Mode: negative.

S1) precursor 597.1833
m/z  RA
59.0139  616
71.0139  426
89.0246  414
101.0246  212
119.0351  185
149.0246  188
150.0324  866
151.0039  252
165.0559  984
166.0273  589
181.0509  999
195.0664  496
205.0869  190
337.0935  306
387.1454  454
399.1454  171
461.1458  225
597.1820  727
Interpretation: Composition C27H33O15-; not identified further. CE 27.5.
Fragment ions: 59.0139 = C2H3O2-; 71.0139 = C3H3O2-; 89.0246 = C3H5O3-; 101.0246 = C4H5O3-; 119.0351 = C4H7O4-; 149.0246 = C8H5O3-; 150.0324 = C8H6O3-•; 165.0559 = C9H9O3-; 166.0273 = C8H6O4-•; 181.0509 = C9H9O4-; 195.0664 = C10H11O4-; 205.0869 = C12H13O3-; 337.0935 = C16H17O8-; 387.1454 = C21H23O7-; 399.1454 = C22H23O7-; 461.1458 = C23H25O10-; 597.1820 = C27H33O15- (precursor)

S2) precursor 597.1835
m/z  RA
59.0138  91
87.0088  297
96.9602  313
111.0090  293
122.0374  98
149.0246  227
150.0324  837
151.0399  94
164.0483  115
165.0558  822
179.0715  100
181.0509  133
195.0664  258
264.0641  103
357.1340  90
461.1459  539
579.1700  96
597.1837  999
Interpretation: Composition C27H33O15-; not identified further. CE 27.5.
Fragment ions: 59.0138 = C2H3O2-; 87.0088 = C3H3O3-; 111.0090 = C5H3O3-; 122.0374 = C7H6O2-•; 149.0246 = C8H5O3-; 150.0324 = C8H6O3-•; 151.0399 = C8H7O3-; 164.0483 = C9H8O3-•; 165.0558 = C9H9O3-; 179.0715 = C10H11O3-; 181.0509 = C9H9O4-; 195.0664 = C10H11O4-; 264.0641 = C13H12O6-•; 357.1340 = C20H21O6-; 461.1459 = C23H25O10-; 597.1837 = C27H33O15- (precursor)

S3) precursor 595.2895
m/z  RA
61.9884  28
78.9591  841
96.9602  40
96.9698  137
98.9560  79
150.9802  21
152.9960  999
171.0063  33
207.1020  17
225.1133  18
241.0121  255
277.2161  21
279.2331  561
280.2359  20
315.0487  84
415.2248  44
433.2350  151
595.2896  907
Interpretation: Level 3: LPI 18:2 | C27H49O12P | [M-H]-. CE 27.5.
Fragment ions: 78.9591 = O3P-; 96.9698 = H2O4P-; 152.9960 = C3H6O5P-; 241.0121 = C6H10O8P-; 279.2331 = C18H31O2-; 315.0487 = C9H16O10P-; 595.2896 = C27H48O12P- (precursor)

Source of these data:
Source given for the study: Phyllostachys edulis
Mass spectrometer: Q Exactive
Project: Reference metabolome of Phyllostachys edulis, several tissues, redundant spectra removed
